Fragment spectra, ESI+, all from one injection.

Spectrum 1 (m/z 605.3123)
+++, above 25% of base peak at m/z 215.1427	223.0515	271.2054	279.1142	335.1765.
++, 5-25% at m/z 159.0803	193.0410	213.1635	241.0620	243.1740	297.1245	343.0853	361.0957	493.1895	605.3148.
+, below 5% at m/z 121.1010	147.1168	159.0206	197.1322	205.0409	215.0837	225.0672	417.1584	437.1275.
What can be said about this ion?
[M+H]+, C33H50O6P2, CC(C)(C)c1ccc(OP2OCC3(CO2)COP(Oc2ccc(C(C)(C)C)cc2C(C)(C)C)OC3)c(C(C)(C)C)c1, Bis (2,4-di-tert-butylphenyl) pentaerythritol diphosphite [level 2]. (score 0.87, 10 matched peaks). Observed at 3435 s.
Peaks: 605.3148 precursor; 335.1765 C19H28O3P+; 279.1142 C15H20O3P+; 271.2054 C19H27O+; 243.1740 C17H23O+; 223.0515 C11H12O3P+; 215.1427 C15H19O+; 213.1635 C16H21+; 159.0803 C11H11O+

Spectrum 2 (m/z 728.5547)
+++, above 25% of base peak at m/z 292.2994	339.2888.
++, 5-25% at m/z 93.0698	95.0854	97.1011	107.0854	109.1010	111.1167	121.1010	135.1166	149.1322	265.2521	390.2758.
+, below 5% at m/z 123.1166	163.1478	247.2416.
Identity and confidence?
C41H79NO7P+; most likely C41H78NO7P as [M+H]+. No structure assigned. Likely class: Glycerophospholipids. Estimated probability 0.91. Observed at 3445 s.
Peaks: 390.2758 C20H41NO4P+; 339.2888 C21H39O3+; 292.2994 C20H38N+; 265.2521 C18H33O+; 247.2416 C18H31+; 149.1322 C11H17+; 135.1166 C10H15+; 123.1166 C9H15+; 121.1010 C9H13+; 111.1167 C8H15+; 109.1010 C8H13+; 107.0854 C8H11+; 97.1011 C7H13+; 95.0854 C7H11+; 93.0698 C7H9+

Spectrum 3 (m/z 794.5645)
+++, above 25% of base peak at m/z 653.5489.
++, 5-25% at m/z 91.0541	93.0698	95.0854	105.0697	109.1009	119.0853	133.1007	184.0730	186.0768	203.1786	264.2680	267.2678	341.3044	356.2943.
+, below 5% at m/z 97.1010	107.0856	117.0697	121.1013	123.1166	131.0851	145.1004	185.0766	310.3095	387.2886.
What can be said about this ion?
Ion formula C45H81NO8P+; adduct and structure open. Estimated probability 1.00. Observed at 3453 s.
Peaks: 653.5489 C43H73O4+ (C2H8NO4P lost); 356.2943 C24H38NO+; 341.3044 C21H41O3+; 267.2678 C18H35O+; 264.2680 C18H34N+; 203.1786 C15H23+; 186.0768 C8H12NO4+; 184.0730 C5H15NO4P+; 133.1007 C10H13+; 131.0851 C10H11+; 119.0853 C9H11+; 109.1009 C8H13+; 105.0697 C8H9+; 97.1010 C7H13+; 95.0854 C7H11+; 93.0698 C7H9+; 91.0541 C7H7+

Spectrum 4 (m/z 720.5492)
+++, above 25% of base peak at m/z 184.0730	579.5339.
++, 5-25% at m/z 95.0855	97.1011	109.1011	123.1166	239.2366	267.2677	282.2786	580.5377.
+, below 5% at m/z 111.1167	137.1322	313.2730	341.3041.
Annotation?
Ion formula C39H79NO8P+; adduct and structure open. Estimated probability 1.00. Observed at 3468 s.
Peaks: 579.5339 C37H71O4+ (C2H8NO4P lost); 282.2786 C18H36NO+; 267.2677 C18H35O+; 239.2366 C16H31O+; 184.0730 C5H15NO4P+; 123.1166 C9H15+; 109.1011 C8H13+; 97.1011 C7H13+; 95.0855 C7H11+

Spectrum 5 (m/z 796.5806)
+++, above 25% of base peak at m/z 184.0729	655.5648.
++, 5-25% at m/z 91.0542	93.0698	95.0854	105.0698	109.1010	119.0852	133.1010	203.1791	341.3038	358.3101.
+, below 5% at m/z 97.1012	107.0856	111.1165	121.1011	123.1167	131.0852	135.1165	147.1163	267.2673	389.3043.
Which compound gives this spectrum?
Ion formula C45H83NO8P+; adduct and structure open. Likely class: Glycerophospholipids. Estimated probability 0.99. Observed at 3471 s.
Peaks: 655.5648 C43H75O4+ (C2H8NO4P lost); 358.3101 C24H40NO+; 341.3038 C21H41O3+; 203.1791 C15H23+; 184.0729 C5H15NO4P+; 133.1010 C10H13+; 131.0852 C10H11+; 121.1011 C9H13+; 119.0852 C9H11+; 109.1010 C8H13+; 107.0856 C8H11+; 105.0698 C8H9+; 97.1012 C7H13+; 95.0854 C7H11+; 93.0698 C7H9+; 91.0542 C7H7+

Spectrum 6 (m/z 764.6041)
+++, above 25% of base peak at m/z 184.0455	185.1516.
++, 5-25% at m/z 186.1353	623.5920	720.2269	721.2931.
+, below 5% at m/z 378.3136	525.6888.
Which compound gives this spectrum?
Unassigned. Observed at 3473 s.

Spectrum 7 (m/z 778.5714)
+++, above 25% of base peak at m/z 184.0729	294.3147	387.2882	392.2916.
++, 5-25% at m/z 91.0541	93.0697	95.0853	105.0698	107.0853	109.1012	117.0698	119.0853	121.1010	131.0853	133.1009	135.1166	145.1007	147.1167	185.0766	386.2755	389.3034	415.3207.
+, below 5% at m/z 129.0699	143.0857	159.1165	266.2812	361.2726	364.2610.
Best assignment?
Ion formula C45H81NO7P+; adduct and structure open. Likely class: Glycerophospholipids. Estimated probability 1.00. Observed at 3488 s.
Peaks: 415.3207 C27H43O3+; 392.2916 C20H43NO4P+; 389.3034 C25H41O3+; 387.2882 C25H39O3+; 364.2610 C18H39NO4P+; 361.2726 C23H37O3+; 294.3147 C20H40N+; 184.0729 C5H15NO4P+; 159.1165 C12H15+; 147.1167 C11H15+; 145.1007 C11H13+; 143.0857 C11H11+; 135.1166 C10H15+; 133.1009 C10H13+; 131.0853 C10H11+; 129.0699 C10H9+; 121.1010 C9H13+; 119.0853 C9H11+; 117.0698 C9H9+; 109.1012 C8H13+; 107.0853 C8H11+; 105.0698 C8H9+; 95.0853 C7H11+; 93.0697 C7H9+; 91.0541 C7H7+

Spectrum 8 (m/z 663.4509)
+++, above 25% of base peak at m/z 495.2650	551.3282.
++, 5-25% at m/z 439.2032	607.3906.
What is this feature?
[M+H]+, C42H63O4P, CC(C)(C)c1ccc(OP(=O)(Oc2ccc(C(C)(C)C)cc2C(C)(C)C)Oc2ccc(C(C)(C)C)cc2C(C)(C)C)c(C(C)(C)C)c1, Tris(2,4-di-tert-butylphenyl)phosphate [level 2]. Observed at 3492 s.
Peaks: 607.3906 C38H56O4P+ (C4H8 lost); 551.3282 C34H48O4P+ (C8H16 lost); 495.2650 C30H40O4P+ (C12H24 lost); 439.2032 C26H32O4P+

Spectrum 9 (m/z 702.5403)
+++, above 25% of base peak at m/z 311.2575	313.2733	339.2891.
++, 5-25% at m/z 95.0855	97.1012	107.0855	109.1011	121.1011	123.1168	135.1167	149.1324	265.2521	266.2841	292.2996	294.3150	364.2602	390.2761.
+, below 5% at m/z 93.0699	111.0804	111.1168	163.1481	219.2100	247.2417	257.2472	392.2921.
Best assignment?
C39H77NO7P+; most likely C39H76NO7P as [M+H]+. No structure assigned. Likely class: Glycerophospholipids. Estimated probability 0.96. Observed at 3492 s.
Peaks: 392.2921 C20H43NO4P+; 390.2761 C20H41NO4P+; 364.2602 C18H39NO4P+; 339.2891 C21H39O3+; 313.2733 C19H37O3+; 311.2575 C19H35O3+; 294.3150 C20H40N+; 292.2996 C20H38N+; 266.2841 C18H36N+; 265.2521 C18H33O+; 257.2472 C16H33O2+; 149.1324 C11H17+; 135.1167 C10H15+; 123.1168 C9H15+; 121.1011 C9H13+; 111.1168 C8H15+; 109.1011 C8H13+; 107.0855 C8H11+; 97.1012 C7H13+; 95.0855 C7H11+; 93.0699 C7H9+

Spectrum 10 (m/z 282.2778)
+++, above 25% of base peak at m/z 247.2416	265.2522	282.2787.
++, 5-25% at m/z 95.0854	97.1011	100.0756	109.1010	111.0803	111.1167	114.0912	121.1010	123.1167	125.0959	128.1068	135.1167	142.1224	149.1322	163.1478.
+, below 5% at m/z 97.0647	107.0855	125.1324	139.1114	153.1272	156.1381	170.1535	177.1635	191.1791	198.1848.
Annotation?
Ion formula C18H36NO+; adduct and structure open. Estimated probability 1.00. Observed at 3495 s.
Peaks: 282.2787 precursor; 265.2522 C18H33O+ (NH3 lost); 247.2416 C18H31+ (H2O + NH3 lost); 198.1848 C12H24NO+ (C6H12 lost); 170.1535 C10H20NO+ (C8H16 lost); 156.1381 C9H18NO+ (C9H18 lost); 153.1272 C10H17O+ (C8H19N lost); 149.1322 C11H17+ (C7H19NO lost); 142.1224 C8H16NO+ (C10H20 lost); 139.1114 C9H15O+ (C9H21N lost); 135.1167 C10H15+ (C8H21NO lost); 128.1068 C7H14NO+ (C11H22 lost); 125.1324 C9H17+ (C9H19NO lost); 125.0959 C8H13O+ (C10H23N lost); 123.1167 C9H15+ (C9H21NO lost); 121.1010 C9H13+ (C9H23NO lost); 114.0912 C6H12NO+ (C12H24 lost); 111.1167 C8H15+ (C10H21NO lost); 111.0803 C7H11O+ (C11H25N lost); 109.1010 C8H13+ (C10H23NO lost); 107.0855 C8H11+ (C10H25NO lost); 100.0756 C5H10NO+ (C13H26 lost); 97.1011 C7H13+ (C11H23NO lost); 97.0647 C6H9O+ (C12H27N lost); 95.0854 C7H11+ (C11H25NO lost)

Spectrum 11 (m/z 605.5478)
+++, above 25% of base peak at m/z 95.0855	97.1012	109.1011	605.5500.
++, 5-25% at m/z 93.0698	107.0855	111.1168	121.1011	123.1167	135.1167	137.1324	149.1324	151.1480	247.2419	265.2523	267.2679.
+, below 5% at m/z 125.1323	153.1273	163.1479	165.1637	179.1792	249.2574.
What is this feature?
C39H73O4+; most likely C39H74O5 as [M+H-H2O]+. No structure assigned. Likely class: Glycerolipids. Estimated probability 0.95. Observed at 3498 s.
Peaks: 605.5500 precursor; 267.2679 C18H35O+; 265.2523 C18H33O+; 249.2574 C18H33+; 247.2419 C18H31+; 165.1637 C12H21+; 163.1479 C12H19+; 153.1273 C10H17O+; 151.1480 C11H19+; 149.1324 C11H17+; 137.1324 C10H17+; 135.1167 C10H15+; 125.1323 C9H17+; 123.1167 C9H15+; 121.1011 C9H13+; 111.1168 C8H15+; 109.1011 C8H13+; 107.0855 C8H11+; 97.1012 C7H13+; 95.0855 C7H11+; 93.0698 C7H9+

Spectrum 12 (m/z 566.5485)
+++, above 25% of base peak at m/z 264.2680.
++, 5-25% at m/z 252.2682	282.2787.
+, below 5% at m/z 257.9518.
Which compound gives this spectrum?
Head-group and chain ions give ceramide: Cer 18:1;O2/18:0, C36H71NO3, [M+H]+. Observed at 3498 s.
Peaks: 282.2787 C18H36NO+; 264.2680 C18H34N+; 252.2682 C17H34N+

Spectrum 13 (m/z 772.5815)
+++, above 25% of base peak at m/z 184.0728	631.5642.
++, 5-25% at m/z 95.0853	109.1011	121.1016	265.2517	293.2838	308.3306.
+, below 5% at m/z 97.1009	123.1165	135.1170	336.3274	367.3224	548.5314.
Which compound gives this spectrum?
Ion formula C43H83NO8P+; adduct and structure open. Likely class: Glycerophospholipids. Estimated probability 1.00. Observed at 3508 s.
Peaks: 631.5642 C41H75O4+ (C2H8NO4P lost); 308.3306 C21H42N+; 293.2838 C20H37O+; 265.2517 C18H33O+; 184.0728 C5H15NO4P+; 135.1170 C10H15+; 121.1016 C9H13+; 109.1011 C8H13+; 97.1009 C7H13+; 95.0853 C7H11+

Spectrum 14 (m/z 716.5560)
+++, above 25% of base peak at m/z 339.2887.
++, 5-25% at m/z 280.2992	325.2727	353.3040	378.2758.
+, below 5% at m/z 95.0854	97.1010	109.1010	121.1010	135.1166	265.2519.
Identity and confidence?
C40H79NO7P+; most likely C40H78NO7P as [M+H]+. No structure assigned. Likely class: Glycerophospholipids. Estimated probability 0.99. Observed at 3512 s.
Peaks: 378.2758 C19H41NO4P+; 353.3040 C22H41O3+; 339.2887 C21H39O3+; 325.2727 C20H37O3+; 280.2992 C19H38N+; 135.1166 C10H15+; 95.0854 C7H11+

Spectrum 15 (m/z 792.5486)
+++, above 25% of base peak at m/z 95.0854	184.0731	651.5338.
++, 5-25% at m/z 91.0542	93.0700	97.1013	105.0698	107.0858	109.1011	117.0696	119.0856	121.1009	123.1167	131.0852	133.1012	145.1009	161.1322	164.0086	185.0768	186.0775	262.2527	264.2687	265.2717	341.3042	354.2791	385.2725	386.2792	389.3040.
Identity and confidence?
Ion formula C45H79NO8P+; adduct and structure open. Likely class: Glycerophospholipids. Estimated probability 0.98. Observed at 3513 s.
Peaks: 651.5338 C43H71O4+ (C2H8NO4P lost); 389.3040 C25H41O3+; 354.2791 C24H36NO+; 341.3042 C21H41O3+; 264.2687 C18H34N+; 262.2527 C18H32N+; 184.0731 C5H15NO4P+; 161.1322 C12H17+; 145.1009 C11H13+; 133.1012 C10H13+; 131.0852 C10H11+; 123.1167 C9H15+; 121.1009 C9H13+; 119.0856 C9H11+; 117.0696 C9H9+; 109.1011 C8H13+; 107.0858 C8H11+; 105.0698 C8H9+; 97.1013 C7H13+; 95.0854 C7H11+; 93.0700 C7H9+; 91.0542 C7H7+

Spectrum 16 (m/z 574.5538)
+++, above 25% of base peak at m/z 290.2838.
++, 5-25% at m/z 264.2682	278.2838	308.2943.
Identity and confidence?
Ion formula C38H72NO2+; adduct and structure open. Estimated probability 0.99. Observed at 3528 s.
Peaks: 308.2943 C20H38NO+; 290.2838 C20H36N+; 278.2838 C19H36N+; 264.2682 C18H34N+

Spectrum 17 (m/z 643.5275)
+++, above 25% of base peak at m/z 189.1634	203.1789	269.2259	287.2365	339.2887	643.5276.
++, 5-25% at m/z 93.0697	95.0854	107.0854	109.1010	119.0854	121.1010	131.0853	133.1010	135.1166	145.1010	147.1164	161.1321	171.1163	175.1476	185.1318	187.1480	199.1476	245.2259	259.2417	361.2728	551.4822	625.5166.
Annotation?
C41H71O5+; most likely C41H70O5 as [M+H]+. No structure assigned. Likely class: Glycerolipids. Estimated probability 0.99. Observed at 3533 s.
Peaks: 643.5276 precursor; 625.5166 C41H69O4+ (H2O lost); 551.4822 C38H63O2+ (C3H8O3 lost); 361.2728 C23H37O3+; 339.2887 C21H39O3+; 287.2365 C20H31O+; 269.2259 C20H29+; 259.2417 C19H31+; 245.2259 C18H29+; 203.1789 C15H23+; 199.1476 C15H19+; 189.1634 C14H21+; 187.1480 C14H19+; 185.1318 C14H17+; 175.1476 C13H19+; 171.1163 C13H15+; 161.1321 C12H17+; 147.1164 C11H15+; 145.1010 C11H13+; 135.1166 C10H15+; 133.1010 C10H13+; 131.0853 C10H11+; 121.1010 C9H13+; 119.0854 C9H11+; 109.1010 C8H13+; 107.0854 C8H11+; 95.0854 C7H11+; 93.0697 C7H9+

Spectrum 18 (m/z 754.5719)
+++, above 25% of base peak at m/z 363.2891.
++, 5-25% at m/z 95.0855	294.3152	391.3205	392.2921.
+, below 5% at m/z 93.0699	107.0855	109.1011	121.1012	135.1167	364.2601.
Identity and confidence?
Ion formula C43H81NO7P+; adduct and structure open. Likely class: Glycerophospholipids. Estimated probability 1.00. Observed at 3535 s.
Peaks: 392.2921 C20H43NO4P+; 391.3205 C25H43O3+; 363.2891 C23H39O3+; 294.3152 C20H40N+; 121.1012 C9H13+; 109.1011 C8H13+; 107.0855 C8H11+; 95.0855 C7H11+; 93.0699 C7H9+

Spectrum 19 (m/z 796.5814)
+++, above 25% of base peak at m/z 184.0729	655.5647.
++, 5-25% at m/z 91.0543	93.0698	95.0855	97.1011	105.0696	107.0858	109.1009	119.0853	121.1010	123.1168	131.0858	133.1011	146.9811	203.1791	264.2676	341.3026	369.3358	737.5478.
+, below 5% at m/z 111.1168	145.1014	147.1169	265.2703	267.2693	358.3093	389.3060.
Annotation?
Ion formula C45H83NO8P+; adduct and structure open. Likely class: Glycerophospholipids. Estimated probability 0.99. Observed at 3536 s.
Peaks: 737.5478 C43H78O7P+ (C2H5NO lost); 655.5647 C43H75O4+ (C2H8NO4P lost); 369.3358 C23H45O3+; 264.2676 C18H34N+; 203.1791 C15H23+; 184.0729 C5H15NO4P+; 145.1014 C11H13+; 133.1011 C10H13+; 131.0858 C10H11+; 123.1168 C9H15+; 121.1010 C9H13+; 119.0853 C9H11+; 111.1168 C8H15+; 109.1009 C8H13+; 107.0858 C8H11+; 105.0696 C8H9+; 97.1011 C7H13+; 95.0855 C7H11+; 93.0698 C7H9+; 91.0543 C7H7+

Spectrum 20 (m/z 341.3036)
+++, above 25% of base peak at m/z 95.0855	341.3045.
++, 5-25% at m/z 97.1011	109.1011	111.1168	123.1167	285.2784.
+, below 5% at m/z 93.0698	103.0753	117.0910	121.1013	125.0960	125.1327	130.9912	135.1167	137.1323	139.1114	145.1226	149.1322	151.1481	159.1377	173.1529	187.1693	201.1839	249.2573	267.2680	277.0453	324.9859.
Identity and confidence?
Ion formula C21H41O3+; adduct and structure open. Likely class: Glycerolipids. Estimated probability 1.00. Observed at 3546 s.
Peaks: 341.3045 precursor; 285.2784 C18H37O2+ (C3H4O lost); 267.2680 C18H35O+ (C3H6O2 lost); 249.2573 C18H33+ (C3H8O3 lost); 187.1693 C11H23O2+ (C10H18O lost); 149.1322 C11H17+ (C10H24O3 lost); 137.1323 C10H17+; 135.1167 C10H15+; 125.0960 C8H13O+; 123.1167 C9H15+; 117.0910 C6H13O2+; 111.1168 C8H15+; 109.1011 C8H13+; 103.0753 C5H11O2+; 97.1011 C7H13+; 95.0855 C7H11+

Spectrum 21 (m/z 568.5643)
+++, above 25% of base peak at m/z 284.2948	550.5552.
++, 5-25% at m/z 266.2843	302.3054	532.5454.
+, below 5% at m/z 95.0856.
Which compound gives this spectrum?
Cer 36:0;O2, C36H73NO3, [M+H]+ (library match). Observed at 3564 s.
Peaks: 550.5552 C36H72NO2+ (H2O lost); 532.5454 C36H70NO+ (2 H2O lost); 302.3054 C18H40NO2+; 284.2948 C18H38NO+; 266.2843 C18H36N+; 95.0856 C7H11+

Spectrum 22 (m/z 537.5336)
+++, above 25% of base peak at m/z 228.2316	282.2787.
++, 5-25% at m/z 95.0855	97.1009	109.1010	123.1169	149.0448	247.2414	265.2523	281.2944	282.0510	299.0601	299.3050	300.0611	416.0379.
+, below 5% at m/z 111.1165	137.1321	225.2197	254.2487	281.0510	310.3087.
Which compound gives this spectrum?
C34H69N2O2+; most likely C34H68N2O2 as [M+H]+. No structure assigned. Likely class: Fatty Acyls. Estimated probability 0.95. Observed at 3565 s.
Peaks: 299.3050 C18H39N2O+; 282.2787 C18H36NO+; 281.2944 C18H37N2+; 265.2523 C18H33O+; 247.2414 C18H31+; 228.2316 C14H30NO+; 137.1321 C10H17+; 123.1169 C9H15+; 109.1010 C8H13+; 97.1009 C7H13+; 95.0855 C7H11+

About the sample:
Sample origin: Mus musculus
Mass spectrometer: LTQ Orbitrap Velos
Preparation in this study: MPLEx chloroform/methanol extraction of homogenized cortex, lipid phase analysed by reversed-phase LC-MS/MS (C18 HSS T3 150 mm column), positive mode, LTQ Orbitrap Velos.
This injection: material: brain cortex; strain: C57BL/6J; time: 2 days; extract: MPLEx chloroform/methanol, lipid phase; method: LC-MS/MS lipidomics, positive mode, C18 150 mm; treatment: West Nile virus E218A mutant
Study: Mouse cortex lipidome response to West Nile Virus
